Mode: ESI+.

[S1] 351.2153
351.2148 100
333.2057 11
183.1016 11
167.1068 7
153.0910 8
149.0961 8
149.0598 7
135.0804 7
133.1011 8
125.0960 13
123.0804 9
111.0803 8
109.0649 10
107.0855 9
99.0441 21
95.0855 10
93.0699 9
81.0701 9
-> Ion formula C20H31O5+; adduct and structure open. Confidence 1.00. RT 180 s.
Peak assignments: 81.0701 C6H9+; 93.0699 C7H9+; 95.0855 C7H11+; 99.0441 C5H7O2+; 107.0855 C8H11+; 109.0649 C7H9O+; 111.0803 C7H11O+; 123.0804 C8H11O+; 125.0960 C8H13O+; 133.1011 C10H13+; 135.0804 C9H11O+; 149.0598 C9H9O2+; 149.0961 C10H13O+; 153.0910 C9H13O2+; 167.1068 C10H15O2+; 183.1016 C10H15O3+; 333.2057 C20H29O4+ (loss of H2O); 351.2148 C20H31O5+ (precursor)

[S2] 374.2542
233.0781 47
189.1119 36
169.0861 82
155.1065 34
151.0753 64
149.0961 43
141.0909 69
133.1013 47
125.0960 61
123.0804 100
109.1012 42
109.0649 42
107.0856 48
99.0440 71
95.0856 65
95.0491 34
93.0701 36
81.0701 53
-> Likely formula C19H32O6 ([M+NH4]+, ion C19H36NO6+). Confidence 0.96. RT 184 s.
Peak assignments: 81.0701 C6H9+; 93.0701 C7H9+; 95.0491 C6H7O+; 95.0856 C7H11+; 99.0440 C5H7O2+; 107.0856 C8H11+; 109.0649 C7H9O+; 109.1012 C8H13+; 123.0804 C8H11O+; 125.0960 C8H13O+; 133.1013 C10H13+; 141.0909 C8H13O2+; 149.0961 C10H13O+; 151.0753 C9H11O2+; 155.1065 C9H15O2+; 169.0861 C9H13O3+; 189.1119 C9H17O4+

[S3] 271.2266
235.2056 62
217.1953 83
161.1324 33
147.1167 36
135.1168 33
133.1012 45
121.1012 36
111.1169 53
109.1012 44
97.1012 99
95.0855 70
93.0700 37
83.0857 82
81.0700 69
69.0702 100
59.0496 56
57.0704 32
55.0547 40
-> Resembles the [M+H]+ spectrum of 16-hydroxypalmitic acid (O=C(O)CCCCCCCCCCCCCCCO, m/z 273.2424); the precursor differs by -H2. 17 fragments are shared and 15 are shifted. Ion C16H31O3+, neutral C16H30O3. Probably two fewer hydrogens (one more ring or double bond); the site is not known. Treat the relationship as a lead only. RT 188 s.
Peak assignments: 55.0547 C4H7+; 57.0704 C4H9+; 69.0702 C5H9+; 81.0700 C6H9+; 83.0857 C6H11+; 93.0700 C7H9+; 95.0855 C7H11+; 97.1012 C7H13+; 109.1012 C8H13+; 111.1169 C8H15+; 121.1012 C9H13+; 133.1012 C10H13+; 135.1168 C10H15+; 147.1167 C11H15+; 217.1953 C16H25+ (loss of 3 H2O); 235.2056 C16H27O+ (loss of 2 H2O)

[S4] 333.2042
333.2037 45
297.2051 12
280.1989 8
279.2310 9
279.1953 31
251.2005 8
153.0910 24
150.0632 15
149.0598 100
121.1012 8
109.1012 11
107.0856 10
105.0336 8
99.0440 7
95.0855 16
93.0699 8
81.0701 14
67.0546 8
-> Ion formula C18H30NaO4+; adduct and structure open. This ion alone may not settle the call. Confidence 0.92. RT 194 s.
Peak assignments: 67.0546 C5H7+; 81.0701 C6H9+; 93.0699 C7H9+; 95.0855 C7H11+; 99.0440 C5H7O2+; 105.0336 C7H5O+; 107.0856 C8H11+; 109.1012 C8H13+; 121.1012 C9H13+; 149.0598 C9H9O2+; 153.0910 C9H13O2+; 251.2005 C16H27O2+ (loss of C2H3NaO2); 279.1953 C17H27O3+ (loss of CH3NaO); 333.2037 C18H30NaO4+ (precursor)

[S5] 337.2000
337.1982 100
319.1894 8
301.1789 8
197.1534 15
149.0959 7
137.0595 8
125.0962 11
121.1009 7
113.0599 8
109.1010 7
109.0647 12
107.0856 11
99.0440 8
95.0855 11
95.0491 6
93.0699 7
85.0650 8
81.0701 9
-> Not annotated. RT 195 s.

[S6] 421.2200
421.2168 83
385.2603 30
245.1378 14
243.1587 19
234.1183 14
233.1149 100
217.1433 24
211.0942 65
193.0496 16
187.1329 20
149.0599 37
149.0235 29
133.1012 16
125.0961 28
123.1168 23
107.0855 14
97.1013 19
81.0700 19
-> Likely formula C21H34O7 ([M+Na]+, ion C21H34NaO7+). Confidence 0.92. RT 195 s.
Peak assignments: 81.0700 C6H9+; 97.1013 C7H13+; 107.0855 C8H11+; 123.1168 C9H15+; 125.0961 C8H13O+; 133.1012 C10H13+; 149.0235 C8H5O3+; 149.0599 C9H9O2+; 187.1329 C10H19O3+; 193.0496 C10H9O4+; 211.0942 C9H16NaO4+; 217.1433 C11H21O4+; 233.1149 C12H18NaO3+; 243.1587 C13H23O4+; 245.1378 C12H21O5+; 421.2168 C21H34NaO7+ (precursor)

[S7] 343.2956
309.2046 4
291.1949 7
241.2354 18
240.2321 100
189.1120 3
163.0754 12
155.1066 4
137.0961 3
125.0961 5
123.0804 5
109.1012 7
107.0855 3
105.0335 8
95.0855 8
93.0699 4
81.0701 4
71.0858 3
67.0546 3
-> Ion formula C19H39N2O3+; adduct and structure open. Class: Carboxylic acids and derivatives. Confidence 1.00. RT 195 s.
Peak assignments: 81.0701 C6H9+; 95.0855 C7H11+; 105.0335 C7H5O+; 109.1012 C8H13+; 123.0804 C8H11O+; 125.0961 C8H13O+; 163.0754 C10H11O2+; 240.2321 C15H30NO+

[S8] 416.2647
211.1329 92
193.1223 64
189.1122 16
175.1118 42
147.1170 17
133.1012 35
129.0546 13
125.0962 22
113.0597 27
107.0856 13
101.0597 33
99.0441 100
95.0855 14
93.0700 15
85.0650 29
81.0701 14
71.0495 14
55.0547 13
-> Likely formula C21H34O7 ([M+NH4]+, ion C21H38NO7+). Confidence 0.97. RT 196 s.
Peak assignments: 55.0547 C4H7+; 71.0495 C4H7O+; 81.0701 C6H9+; 85.0650 C5H9O+; 93.0700 C7H9+; 95.0855 C7H11+; 99.0441 C5H7O2+; 101.0597 C5H9O2+; 107.0856 C8H11+; 113.0597 C6H9O2+; 125.0962 C8H13O+; 129.0546 C6H9O3+; 133.1012 C10H13+; 147.1170 C11H15+; 175.1118 C12H15O+; 189.1122 C9H17O4+; 193.1223 C12H17O2+; 211.1329 C12H19O3+

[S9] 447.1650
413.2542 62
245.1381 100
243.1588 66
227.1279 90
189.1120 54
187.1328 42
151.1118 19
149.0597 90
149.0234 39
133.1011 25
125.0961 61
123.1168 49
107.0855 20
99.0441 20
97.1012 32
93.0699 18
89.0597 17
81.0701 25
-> Ion formula C23H27O9+; adduct and structure open. This ion alone may not settle the call. Confidence 0.96. RT 197 s.
Peak assignments: 81.0701 C6H9+; 89.0597 C4H9O2+; 93.0699 C7H9+; 97.1012 C7H13+; 99.0441 C5H7O2+; 107.0855 C8H11+; 123.1168 C9H15+; 125.0961 C8H13O+; 133.1011 C10H13+; 149.0234 C8H5O3+; 149.0597 C9H9O2+; 151.1118 C10H15O+; 187.1328 C10H19O3+; 189.1120 C9H17O4+; 227.1279 C12H19O4+; 245.1381 C12H21O5+

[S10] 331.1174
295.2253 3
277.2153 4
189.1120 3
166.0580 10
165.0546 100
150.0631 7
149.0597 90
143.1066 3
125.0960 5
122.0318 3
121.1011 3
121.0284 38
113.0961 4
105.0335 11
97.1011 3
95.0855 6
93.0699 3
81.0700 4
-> Likely formula C18H18O6 ([M+H]+, ion C18H19O6+). Class: Benzene and substituted derivatives. Confidence 0.98. RT 199 s.
Peak assignments: 95.0855 C7H11+; 105.0335 C7H5O+; 113.0961 C7H13O+; 121.0284 C7H5O2+; 125.0960 C8H13O+; 149.0597 C9H9O2+; 165.0546 C9H9O3+
Ranked candidates for C18H18O6 [M+H]+: O=C(OCCOCCOC(=O)c1ccc(O)cc1)c1ccccc1 (in silico), p=15%; O=C(OCCOCCOC(=O)c1ccccc1O)c1ccccc1 (in silico), p=3%; none of these, p=82%

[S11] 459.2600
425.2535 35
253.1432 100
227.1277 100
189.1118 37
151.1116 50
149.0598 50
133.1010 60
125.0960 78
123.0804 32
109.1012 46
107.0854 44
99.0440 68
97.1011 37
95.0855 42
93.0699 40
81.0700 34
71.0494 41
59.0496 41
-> Ion formula C23H39O9+; adduct and structure open. Confidence 0.96. RT 201 s.
Peak assignments: 59.0496 C3H7O+; 71.0494 C4H7O+; 81.0700 C6H9+; 93.0699 C7H9+; 95.0855 C7H11+; 97.1011 C7H13+; 99.0440 C5H7O2+; 107.0854 C8H11+; 109.1012 C8H13+; 123.0804 C8H11O+; 125.0960 C8H13O+; 133.1010 C10H13+; 149.0598 C9H9O2+; 151.1116 C10H15O+; 189.1118 C9H17O4+; 227.1277 C12H19O4+; 253.1432 C14H21O4+

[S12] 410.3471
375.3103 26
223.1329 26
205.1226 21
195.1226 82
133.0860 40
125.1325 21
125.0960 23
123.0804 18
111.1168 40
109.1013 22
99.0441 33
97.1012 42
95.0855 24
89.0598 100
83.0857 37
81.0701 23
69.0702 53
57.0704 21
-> Likely formula C21H44O6 ([M+NH4]+, ion C21H48NO6+). Confidence 0.91. RT 215 s.
Peak assignments: 57.0704 C4H9+; 69.0702 C5H9+; 81.0701 C6H9+; 83.0857 C6H11+; 95.0855 C7H11+; 97.1012 C7H13+; 99.0441 C5H7O2+; 109.1013 C8H13+; 111.1168 C8H15+; 123.0804 C8H11O+; 125.0960 C8H13O+; 125.1325 C9H17+; 195.1226 C8H19O5+; 375.3103 C21H43O5+ (loss of H2O + NH3)

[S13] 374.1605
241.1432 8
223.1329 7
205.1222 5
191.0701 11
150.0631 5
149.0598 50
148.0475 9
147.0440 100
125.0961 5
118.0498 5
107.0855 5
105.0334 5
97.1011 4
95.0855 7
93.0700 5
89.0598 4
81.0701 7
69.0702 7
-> Likely formula C20H20O6 ([M+NH4]+, ion C20H24NO6+). Confidence 0.97. RT 216 s.
Peak assignments: 69.0702 C5H9+; 81.0701 C6H9+; 89.0598 C4H9O2+; 93.0700 C7H9+; 95.0855 C7H11+; 97.1011 C7H13+; 105.0334 C7H5O+; 107.0855 C8H11+; 125.0961 C8H13O+; 147.0440 C9H7O2+; 149.0598 C9H9O2+; 191.0701 C11H11O3+; 205.1222 C13H17O2+; 223.1329 C13H19O3+

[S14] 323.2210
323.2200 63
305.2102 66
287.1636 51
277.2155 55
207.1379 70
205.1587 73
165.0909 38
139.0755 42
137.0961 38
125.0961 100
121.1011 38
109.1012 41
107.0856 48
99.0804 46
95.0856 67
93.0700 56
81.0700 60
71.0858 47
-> Ion formula C19H31O4+; adduct and structure open. Confidence 1.00. RT 217 s.
Peak assignments: 71.0858 C5H11+; 81.0700 C6H9+; 93.0700 C7H9+; 95.0856 C7H11+; 99.0804 C6H11O+; 107.0856 C8H11+; 109.1012 C8H13+; 121.1011 C9H13+; 125.0961 C8H13O+; 137.0961 C9H13O+; 139.0755 C8H11O2+; 165.0909 C10H13O2+; 205.1587 C14H21O+; 207.1379 C13H19O2+; 277.2155 C18H29O2+ (loss of CH2O2); 305.2102 C19H29O3+ (loss of H2O); 323.2200 C19H31O4+ (precursor)

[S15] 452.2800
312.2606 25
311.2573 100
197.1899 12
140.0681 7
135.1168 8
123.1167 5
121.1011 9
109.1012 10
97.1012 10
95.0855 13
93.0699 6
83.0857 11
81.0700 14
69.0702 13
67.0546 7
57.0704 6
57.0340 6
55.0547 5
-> Ion formula C21H43NO7P+; adduct and structure open. Class: Glycerophospholipids. Confidence 1.00. RT 223 s.
Peak assignments: 55.0547 C4H7+; 57.0340 C3H5O+; 57.0704 C4H9+; 67.0546 C5H7+; 69.0702 C5H9+; 81.0700 C6H9+; 83.0857 C6H11+; 93.0699 C7H9+; 95.0855 C7H11+; 97.1012 C7H13+; 109.1012 C8H13+; 121.1011 C9H13+; 123.1167 C9H15+; 135.1168 C10H15+; 197.1899 C13H25O+; 311.2573 C19H35O3+

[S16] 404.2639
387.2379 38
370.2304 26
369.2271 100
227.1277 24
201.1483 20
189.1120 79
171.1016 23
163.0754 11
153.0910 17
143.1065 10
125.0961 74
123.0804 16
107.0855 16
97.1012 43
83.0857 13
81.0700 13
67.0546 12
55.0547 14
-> Likely formula C20H34O7 ([M+NH4]+, ion C20H38NO7+). Confidence 0.96. RT 223 s.
Peak assignments: 55.0547 C4H7+; 67.0546 C5H7+; 81.0700 C6H9+; 83.0857 C6H11+; 97.1012 C7H13+; 107.0855 C8H11+; 123.0804 C8H11O+; 125.0961 C8H13O+; 143.1065 C8H15O2+; 153.0910 C9H13O2+; 163.0754 C10H11O2+; 171.1016 C9H15O3+; 189.1120 C9H17O4+; 201.1483 C11H21O3+; 227.1277 C12H19O4+; 369.2271 C20H33O6+ (loss of H2O + NH3); 387.2379 C20H35O7+ (loss of NH3)

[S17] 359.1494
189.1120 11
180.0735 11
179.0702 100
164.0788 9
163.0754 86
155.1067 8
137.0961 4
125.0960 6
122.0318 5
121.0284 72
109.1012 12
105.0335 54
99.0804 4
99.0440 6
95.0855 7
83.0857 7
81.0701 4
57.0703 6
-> Likely formula C20H22O6 ([M+H]+, ion C20H23O6+). Class: Benzene and substituted derivatives. Confidence 0.99. RT 223 s.
Peak assignments: 57.0703 C4H9+; 83.0857 C6H11+; 95.0855 C7H11+; 99.0440 C5H7O2+; 99.0804 C6H11O+; 105.0335 C7H5O+; 109.1012 C8H13+; 121.0284 C7H5O2+; 125.0960 C8H13O+; 137.0961 C9H13O+; 155.1067 C9H15O2+; 163.0754 C10H11O2+; 179.0702 C10H11O3+; 189.1120 C9H17O4+

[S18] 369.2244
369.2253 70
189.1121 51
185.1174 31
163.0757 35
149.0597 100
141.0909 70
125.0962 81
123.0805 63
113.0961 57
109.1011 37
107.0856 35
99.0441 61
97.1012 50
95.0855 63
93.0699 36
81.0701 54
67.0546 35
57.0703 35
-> Ion formula C20H33O6+; adduct and structure open. This ion alone may not settle the call. Confidence 0.91. RT 225 s.
Peak assignments: 57.0703 C4H9+; 67.0546 C5H7+; 81.0701 C6H9+; 93.0699 C7H9+; 95.0855 C7H11+; 97.1012 C7H13+; 99.0441 C5H7O2+; 107.0856 C8H11+; 109.1011 C8H13+; 113.0961 C7H13O+; 123.0805 C8H11O+; 125.0962 C8H13O+; 141.0909 C8H13O2+; 149.0597 C9H9O2+; 163.0757 C10H11O2+; 185.1174 C10H17O3+; 189.1121 C9H17O4+; 369.2253 C20H33O6+ (precursor)

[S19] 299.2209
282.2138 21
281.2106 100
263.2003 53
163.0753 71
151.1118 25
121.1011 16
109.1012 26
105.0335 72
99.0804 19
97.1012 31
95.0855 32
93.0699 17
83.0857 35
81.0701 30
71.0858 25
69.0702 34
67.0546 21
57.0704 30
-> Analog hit: FA 18:2;O3 | [M+H-H2O]+ | delta -12.0000 | -C. (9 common, 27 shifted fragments) That gives C17H31O4+. The formula is firmer than the structure. RT 226 s.
Peak assignments: 57.0704 C4H9+; 67.0546 C5H7+; 69.0702 C5H9+; 71.0858 C5H11+; 81.0701 C6H9+; 83.0857 C6H11+; 93.0699 C7H9+; 95.0855 C7H11+; 97.1012 C7H13+; 99.0804 C6H11O+; 109.1012 C8H13+; 121.1011 C9H13+; 151.1118 C10H15O+; 263.2003 C17H27O2+ (loss of 2 H2O); 281.2106 C17H29O3+ (loss of H2O)

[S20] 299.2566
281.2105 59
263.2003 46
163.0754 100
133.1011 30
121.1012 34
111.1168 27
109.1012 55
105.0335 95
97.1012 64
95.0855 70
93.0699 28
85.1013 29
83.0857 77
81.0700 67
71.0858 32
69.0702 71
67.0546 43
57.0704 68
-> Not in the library, but it fragments like FA 18:1 offset by +15.9949 = +O. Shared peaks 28, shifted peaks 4. Formula C18H34O3, [M+H]+. The formula is firmer than the structure. RT 227 s.
Peak assignments: 57.0704 C4H9+; 67.0546 C5H7+; 69.0702 C5H9+; 71.0858 C5H11+; 81.0700 C6H9+; 83.0857 C6H11+; 85.1013 C6H13+; 93.0699 C7H9+; 95.0855 C7H11+; 97.1012 C7H13+; 109.1012 C8H13+; 111.1168 C8H15+; 121.1012 C9H13+; 133.1011 C10H13+

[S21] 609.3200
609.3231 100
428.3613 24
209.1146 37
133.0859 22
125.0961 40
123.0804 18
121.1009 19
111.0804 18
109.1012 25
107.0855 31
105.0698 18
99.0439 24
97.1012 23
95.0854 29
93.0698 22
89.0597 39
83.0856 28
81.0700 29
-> Likely formula C30H50O11 ([M+Na]+, ion C30H50NaO11+). Class: Glycerolipids. This ion alone may not settle the call. Confidence 0.91. RT 228 s.
Peak assignments: 81.0700 C6H9+; 83.0856 C6H11+; 89.0597 C4H9O2+; 93.0698 C7H9+; 95.0854 C7H11+; 97.1012 C7H13+; 99.0439 C5H7O2+; 105.0698 C8H9+; 107.0855 C8H11+; 109.1012 C8H13+; 111.0804 C7H11O+; 121.1009 C9H13+; 123.0804 C8H11O+; 125.0961 C8H13O+; 133.0859 C6H13O3+; 209.1146 C10H18NaO3+; 609.3231 C30H50NaO11+ (precursor)

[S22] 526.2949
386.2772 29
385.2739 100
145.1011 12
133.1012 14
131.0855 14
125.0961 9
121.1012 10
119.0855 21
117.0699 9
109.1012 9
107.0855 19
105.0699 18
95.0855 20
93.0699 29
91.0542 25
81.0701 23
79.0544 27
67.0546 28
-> lysophosphatidylethanolamine; LPE 22:6; C27H44NO7P; [M+H]+. RT 232 s.
Peak assignments: 67.0546 C5H7+; 79.0544 C6H7+; 81.0701 C6H9+; 91.0542 C7H7+; 93.0699 C7H9+; 95.0855 C7H11+; 105.0699 C8H9+; 107.0855 C8H11+; 109.1012 C8H13+; 117.0699 C9H9+; 119.0855 C9H11+; 121.1012 C9H13+; 125.0961 C8H13O+; 131.0855 C10H11+; 133.1012 C10H13+; 145.1011 C11H13+; 385.2739 C25H37O3+

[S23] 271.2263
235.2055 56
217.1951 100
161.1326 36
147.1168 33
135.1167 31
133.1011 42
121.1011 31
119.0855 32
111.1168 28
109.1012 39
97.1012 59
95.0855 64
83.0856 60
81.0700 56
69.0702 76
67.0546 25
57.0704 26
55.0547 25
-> Level 3: related to the [M+H]+ ion of 16-hydroxypalmitic acid, O=C(O)CCCCCCCCCCCCCCCO, with -H2 (-2.0157 Da). 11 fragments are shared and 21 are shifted. Formula C16H30O3, [M+H]+. Likely change: two fewer hydrogens (one more ring or double bond). The link is tentative. RT 235 s.
Peak assignments: 55.0547 C4H7+; 57.0704 C4H9+; 67.0546 C5H7+; 69.0702 C5H9+; 81.0700 C6H9+; 83.0856 C6H11+; 95.0855 C7H11+; 97.1012 C7H13+; 109.1012 C8H13+; 111.1168 C8H15+; 119.0855 C9H11+; 121.1011 C9H13+; 133.1011 C10H13+; 135.1167 C10H15+; 147.1168 C11H15+; 217.1951 C16H25+ (loss of 3 H2O); 235.2055 C16H27O+ (loss of 2 H2O)

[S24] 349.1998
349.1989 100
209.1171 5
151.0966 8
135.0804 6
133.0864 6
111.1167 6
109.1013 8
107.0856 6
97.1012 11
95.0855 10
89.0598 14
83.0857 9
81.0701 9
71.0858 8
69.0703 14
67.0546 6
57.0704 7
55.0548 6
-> Ion formula C18H30NaO5+; adduct and structure open. Confidence 0.95. RT 236 s.
Peak assignments: 55.0548 C4H7+; 57.0704 C4H9+; 67.0546 C5H7+; 69.0703 C5H9+; 71.0858 C5H11+; 81.0701 C6H9+; 83.0857 C6H11+; 95.0855 C7H11+; 97.1012 C7H13+; 107.0856 C8H11+; 109.1013 C8H13+; 111.1167 C8H15+; 135.0804 C9H11O+; 151.0966 C6H15O4+; 209.1171 C12H17O3+; 349.1989 C18H30NaO5+ (precursor)

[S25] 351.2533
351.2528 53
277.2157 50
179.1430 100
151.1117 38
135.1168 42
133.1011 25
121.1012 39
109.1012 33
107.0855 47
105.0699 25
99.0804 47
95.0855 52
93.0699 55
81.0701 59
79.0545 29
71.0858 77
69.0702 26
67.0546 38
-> Ion formula C21H35O4+; adduct and structure open. Confidence 1.00. RT 238 s.
Peak assignments: 67.0546 C5H7+; 69.0702 C5H9+; 71.0858 C5H11+; 79.0545 C6H7+; 81.0701 C6H9+; 93.0699 C7H9+; 95.0855 C7H11+; 99.0804 C6H11O+; 105.0699 C8H9+; 107.0855 C8H11+; 109.1012 C8H13+; 121.1012 C9H13+; 133.1011 C10H13+; 135.1168 C10H15+; 151.1117 C10H15O+; 179.1430 C12H19O+; 277.2157 C18H29O2+ (loss of C3H6O2); 351.2528 C21H35O4+ (precursor)

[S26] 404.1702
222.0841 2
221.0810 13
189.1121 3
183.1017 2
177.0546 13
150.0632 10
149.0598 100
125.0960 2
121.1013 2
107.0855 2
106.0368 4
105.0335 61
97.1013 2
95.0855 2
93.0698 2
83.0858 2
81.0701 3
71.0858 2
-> Likely formula C21H22O7 ([M+NH4]+, ion C21H26NO7+). Confidence 0.95. RT 243 s.
Peak assignments: 105.0335 C7H5O+; 149.0598 C9H9O2+; 177.0546 C10H9O3+; 221.0810 C12H13O4+
Ranked candidates for C21H22O7 [M+NH4]+: O=C(OCCOCCOCCOC(=O)c1ccccc1)C(=O)c1ccccc1, p=44%; CC(OC(=O)c1ccccc1)C(=O)OCCOCCOC(=O)c1ccccc1 (in silico), p=8%; none of these, p=48%

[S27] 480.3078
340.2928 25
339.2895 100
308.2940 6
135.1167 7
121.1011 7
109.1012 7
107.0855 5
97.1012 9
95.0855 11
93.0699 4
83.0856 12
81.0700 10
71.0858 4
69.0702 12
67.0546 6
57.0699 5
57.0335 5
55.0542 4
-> LPE 18:1, C23H46NO7P, [M+H]+; lysophosphatidylethanolamine by its class-specific fragments. RT 245 s.
Peak assignments: 55.0542 C4H7+; 57.0335 C3H5O+; 57.0699 C4H9+; 67.0546 C5H7+; 69.0702 C5H9+; 71.0858 C5H11+; 81.0700 C6H9+; 83.0856 C6H11+; 93.0699 C7H9+; 95.0855 C7H11+; 97.1012 C7H13+; 107.0855 C8H11+; 109.1012 C8H13+; 121.1011 C9H13+; 135.1167 C10H15+; 308.2940 C20H38NO+; 339.2895 C21H39O3+

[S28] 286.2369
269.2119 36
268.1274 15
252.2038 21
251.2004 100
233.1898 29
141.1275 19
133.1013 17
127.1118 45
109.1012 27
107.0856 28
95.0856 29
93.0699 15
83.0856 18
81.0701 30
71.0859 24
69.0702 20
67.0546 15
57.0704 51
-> Ion formula C16H32NO3+; adduct and structure open. Confidence 1.00. RT 248 s.
Peak assignments: 57.0704 C4H9+; 67.0546 C5H7+; 69.0702 C5H9+; 71.0859 C5H11+; 81.0701 C6H9+; 83.0856 C6H11+; 93.0699 C7H9+; 95.0856 C7H11+; 107.0856 C8H11+; 109.1012 C8H13+; 127.1118 C8H15O+; 133.1013 C10H13+; 141.1275 C9H17O+; 233.1898 C16H25O+ (loss of 2 H2O + NH3); 251.2004 C16H27O2+ (loss of H2O + NH3); 269.2119 C16H29O3+ (loss of NH3)

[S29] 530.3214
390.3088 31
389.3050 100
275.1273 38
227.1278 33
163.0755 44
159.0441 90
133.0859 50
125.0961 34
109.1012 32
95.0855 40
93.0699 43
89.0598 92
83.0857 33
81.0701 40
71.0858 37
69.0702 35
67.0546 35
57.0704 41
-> Fragments are those of a lysophosphatidylethanolamine. Mass fits LPE 22:4, C27H48NO7P, as [M+H]+. RT 250 s.
Peak assignments: 57.0704 C4H9+; 67.0546 C5H7+; 69.0702 C5H9+; 71.0858 C5H11+; 81.0701 C6H9+; 83.0857 C6H11+; 93.0699 C7H9+; 95.0855 C7H11+; 109.1012 C8H13+; 125.0961 C8H13O+; 159.0441 C10H7O2+; 163.0755 C10H11O2+; 227.1278 C12H19O4+; 275.1273 C16H19O4+; 389.3050 C25H41O3+

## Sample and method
Species: Homo sapiens
Acquired on: Q Exactive
Method: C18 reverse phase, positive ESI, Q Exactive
Extract: ethanol-water (9:1)
Time: day 3
Material: oral cavity swab
Keywords: SEED, untargeted metabolomics, fecal
MassIVE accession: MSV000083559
